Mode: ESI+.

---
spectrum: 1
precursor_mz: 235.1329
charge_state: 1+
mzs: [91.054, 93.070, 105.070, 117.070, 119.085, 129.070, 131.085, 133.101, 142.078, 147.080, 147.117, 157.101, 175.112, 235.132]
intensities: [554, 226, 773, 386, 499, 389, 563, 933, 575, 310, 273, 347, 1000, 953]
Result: Composition C14H19O3+; not identified further. Confidence 1.00. RT = 4.5 min.
Peak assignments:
91.054 C7H7+
93.070 C7H9+
105.070 C8H9+
117.070 C9H9+
119.085 C9H11+
129.070 C10H9+
131.085 C10H11+
142.078 C11H10+•
147.080 C10H11O+ (loss of C4H8O2)
157.101 C12H13+ (loss of C2H6O3)
175.112 C12H15O+ (loss of C2H4O2)
235.132 C14H19O3+ (precursor)

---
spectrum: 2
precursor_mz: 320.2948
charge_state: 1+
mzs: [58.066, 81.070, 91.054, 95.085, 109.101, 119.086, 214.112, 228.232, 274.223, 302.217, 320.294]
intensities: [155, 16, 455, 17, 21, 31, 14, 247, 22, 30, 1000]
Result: Likely formula C21H38NO ([M]+, ion C21H38NO+). Confidence 0.90. RT = 4.5 min.
Structure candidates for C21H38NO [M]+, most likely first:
0.49 benzyl-(12-hydroxydodecyl)-dimethylazanium, C[N+](C)(CCCCCCCCCCCCO)Cc1ccccc1
0.08 benzyl-(11-hydroxydodecyl)-dimethylazanium, CC(O)CCCCCCCCCC[N+](C)(C)Cc1ccccc1
0.05 benzyl-(2-hydroxydodecyl)-dimethylazanium, CCCCCCCCCCC(O)C[N+](C)(C)Cc1ccccc1
0.38 not listed
Peak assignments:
58.066 C3H8N+
91.054 C7H7+
109.101 C8H13+
119.086 C9H11+
228.232 C14H30NO+ (loss of C7H8)
320.294 C21H38NO+ (precursor)

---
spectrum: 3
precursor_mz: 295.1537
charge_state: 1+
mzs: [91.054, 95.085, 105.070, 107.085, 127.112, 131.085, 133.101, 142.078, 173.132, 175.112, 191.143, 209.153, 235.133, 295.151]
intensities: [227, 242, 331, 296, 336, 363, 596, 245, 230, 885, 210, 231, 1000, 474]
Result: Likely formula C16H22O5 ([M+H]+, ion C16H23O5+). Confidence 0.95. RT = 4.5 min.
Peak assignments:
91.054 C7H7+
95.085 C7H11+
105.070 C8H9+
107.085 C8H11+
127.112 C8H15O+
131.085 C10H11+
142.078 C11H10+•
173.132 C13H17+
175.112 C12H15O+
191.143 C13H19O+
209.153 C13H21O2+ (loss of C3H2O3)
235.133 C14H19O3+ (loss of C2H4O2)
295.151 C16H23O5+ (precursor)

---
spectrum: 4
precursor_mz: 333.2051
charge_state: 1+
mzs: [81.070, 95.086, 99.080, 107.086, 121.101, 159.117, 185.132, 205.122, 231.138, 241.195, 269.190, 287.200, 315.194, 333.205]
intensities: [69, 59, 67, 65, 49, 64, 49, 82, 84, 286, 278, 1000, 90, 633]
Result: Likely formula C20H28O4 ([M+H]+, ion C20H29O4+). Confidence 0.91. RT = 4.5 min.
Peak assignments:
81.070 C6H9+
95.086 C7H11+
99.080 C6H11O+
107.086 C8H11+
159.117 C12H15+
185.132 C14H17+
205.122 C13H17O2+
231.138 C15H19O2+
241.195 C18H25+ (loss of C2H4O4)
269.190 C19H25O+ (loss of CH2O2 + H2O)
287.200 C19H27O2+ (loss of CH2O2)
315.194 C20H27O3+ (loss of H2O)
333.205 C20H29O4+ (precursor)

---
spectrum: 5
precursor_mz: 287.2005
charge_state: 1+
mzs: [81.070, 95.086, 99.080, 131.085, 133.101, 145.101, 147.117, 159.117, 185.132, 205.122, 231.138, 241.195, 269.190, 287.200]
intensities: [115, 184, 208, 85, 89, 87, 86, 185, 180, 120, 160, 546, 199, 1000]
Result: Composition C19H27O2+; not identified further. Confidence 1.00. Possibly an in-source product of scan 4. RT = 4.6 min.
Peak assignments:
81.070 C6H9+
95.086 C7H11+
99.080 C6H11O+
131.085 C10H11+
159.117 C12H15+
185.132 C14H17+
205.122 C13H17O2+ (loss of C6H10)
231.138 C15H19O2+ (loss of C4H8)
241.195 C18H25+ (loss of CH2O2)
269.190 C19H25O+ (loss of H2O)
287.200 C19H27O2+ (precursor)

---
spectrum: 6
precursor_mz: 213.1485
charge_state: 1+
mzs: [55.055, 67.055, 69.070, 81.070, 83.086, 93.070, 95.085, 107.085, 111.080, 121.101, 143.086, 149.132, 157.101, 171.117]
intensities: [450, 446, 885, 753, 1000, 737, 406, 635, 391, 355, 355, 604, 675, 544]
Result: Composition C12H21O3+; not identified further. Confidence 1.00. RT = 4.6 min.
Peak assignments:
55.055 C4H7+
67.055 C5H7+
69.070 C5H9+
81.070 C6H9+
83.086 C6H11+
93.070 C7H9+
95.085 C7H11+
107.085 C8H11+
111.080 C7H11O+
143.086 C11H11+ (loss of CH10O3)
149.132 C11H17+ (loss of CH2O2 + H2O)

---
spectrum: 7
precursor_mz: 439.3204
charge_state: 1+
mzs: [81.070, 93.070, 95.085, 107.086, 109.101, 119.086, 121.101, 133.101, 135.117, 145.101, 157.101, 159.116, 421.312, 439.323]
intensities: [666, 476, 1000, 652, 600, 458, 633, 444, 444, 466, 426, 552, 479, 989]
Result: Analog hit: enoxolone | CC1(C(=O)O)CCC2(C)CCC3(C)C(=CC(=O)C4C5(C)CCC(O)C(C)(C)C5CCC43C)C2C1 | [M+H-H2O]+ | delta -14.0157 | -CH2. That gives C29H43O3+. The formula is firmer than the structure. RT = 4.6 min.
Peak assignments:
81.070 C6H9+
93.070 C7H9+
95.085 C7H11+
107.086 C8H11+
109.101 C8H13+
119.086 C9H11+
157.101 C12H13+
159.116 C12H15+
439.323 C29H43O3+ (precursor)

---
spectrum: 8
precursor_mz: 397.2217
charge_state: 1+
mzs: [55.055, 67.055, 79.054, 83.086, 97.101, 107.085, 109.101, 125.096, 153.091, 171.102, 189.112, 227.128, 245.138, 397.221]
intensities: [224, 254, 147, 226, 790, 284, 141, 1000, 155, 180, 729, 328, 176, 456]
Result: Ion formula probably C21H33O7+. Another ion of the same compound would help confirm this. Confidence 0.89. RT = 4.6 min.
Peak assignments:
55.055 C4H7+
67.055 C5H7+
79.054 C6H7+
83.086 C6H11+
97.101 C7H13+
107.085 C8H11+
109.101 C8H13+
125.096 C8H13O+
153.091 C9H13O2+
171.102 C9H15O3+
189.112 C9H17O4+
227.128 C12H19O4+
245.138 C12H21O5+
397.221 C21H33O7+ (precursor)

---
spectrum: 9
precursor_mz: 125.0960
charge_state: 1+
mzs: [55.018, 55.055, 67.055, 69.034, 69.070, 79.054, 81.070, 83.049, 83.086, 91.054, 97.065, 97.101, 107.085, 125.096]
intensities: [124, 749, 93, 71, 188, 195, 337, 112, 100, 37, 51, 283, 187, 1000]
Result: Composition C8H13O+; not identified further. Confidence 1.00. RT = 4.6 min.
Peak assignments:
55.018 C3H3O+ (loss of C5H10)
55.055 C4H7+ (loss of C4H6O)
67.055 C5H7+ (loss of C3H6O)
69.034 C4H5O+ (loss of C4H8)
69.070 C5H9+ (loss of C3H4O)
79.054 C6H7+ (loss of C2H6O)
81.070 C6H9+ (loss of C2H4O)
83.049 C5H7O+ (loss of C3H6)
83.086 C6H11+ (loss of C2H2O)
91.054 C7H7+ (loss of CH6O)
97.065 C6H9O+ (loss of C2H4)
97.101 C7H13+ (loss of CO)
107.085 C8H11+ (loss of H2O)
125.096 C8H13O+ (precursor)

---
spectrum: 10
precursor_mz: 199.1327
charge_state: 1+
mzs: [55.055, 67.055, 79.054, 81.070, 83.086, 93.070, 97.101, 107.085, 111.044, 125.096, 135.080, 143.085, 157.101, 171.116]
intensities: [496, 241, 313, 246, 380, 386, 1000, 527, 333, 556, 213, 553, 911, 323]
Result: Composition C11H19O3+; not identified further. Confidence 0.99. RT = 4.6 min.
Peak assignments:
55.055 C4H7+
67.055 C5H7+
79.054 C6H7+
81.070 C6H9+
83.086 C6H11+
93.070 C7H9+
97.101 C7H13+
107.085 C8H11+ (loss of C3H8O3)
111.044 C6H7O2+ (loss of C5H12O)
125.096 C8H13O+ (loss of C3H6O2)
135.080 C9H11O+ (loss of C2H8O2)

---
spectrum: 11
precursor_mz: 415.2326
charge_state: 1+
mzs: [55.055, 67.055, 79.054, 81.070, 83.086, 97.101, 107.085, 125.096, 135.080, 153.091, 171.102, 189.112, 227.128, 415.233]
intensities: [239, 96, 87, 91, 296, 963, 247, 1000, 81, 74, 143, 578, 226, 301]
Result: Composition C21H35O8+; not identified further. Confidence 0.94. RT = 4.6 min.
Peak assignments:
55.055 C4H7+
67.055 C5H7+
79.054 C6H7+
81.070 C6H9+
83.086 C6H11+
97.101 C7H13+
107.085 C8H11+
125.096 C8H13O+
135.080 C9H11O+
153.091 C9H13O2+
171.102 C9H15O3+
189.112 C9H17O4+
227.128 C12H19O4+
415.233 C21H35O8+ (precursor)

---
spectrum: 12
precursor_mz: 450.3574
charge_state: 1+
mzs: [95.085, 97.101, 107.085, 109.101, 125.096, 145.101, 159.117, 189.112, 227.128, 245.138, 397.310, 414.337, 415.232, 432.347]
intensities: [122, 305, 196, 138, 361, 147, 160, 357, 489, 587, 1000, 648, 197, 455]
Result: Composition C27H48NO4+; not identified further. Class: Steroids and steroid derivatives. Confidence 1.00. RT = 4.6 min.
Peak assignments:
95.085 C7H11+
97.101 C7H13+
107.085 C8H11+
109.101 C8H13+
125.096 C8H13O+
159.117 C12H15+
189.112 C9H17O4+
227.128 C12H19O4+
397.310 C27H41O2+ (loss of 2 H2O + NH3)
414.337 C27H44NO2+ (loss of 2 H2O)
432.347 C27H46NO3+ (loss of H2O)

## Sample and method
Source given for the study: environmental samples
Instrument: Q Exactive
Study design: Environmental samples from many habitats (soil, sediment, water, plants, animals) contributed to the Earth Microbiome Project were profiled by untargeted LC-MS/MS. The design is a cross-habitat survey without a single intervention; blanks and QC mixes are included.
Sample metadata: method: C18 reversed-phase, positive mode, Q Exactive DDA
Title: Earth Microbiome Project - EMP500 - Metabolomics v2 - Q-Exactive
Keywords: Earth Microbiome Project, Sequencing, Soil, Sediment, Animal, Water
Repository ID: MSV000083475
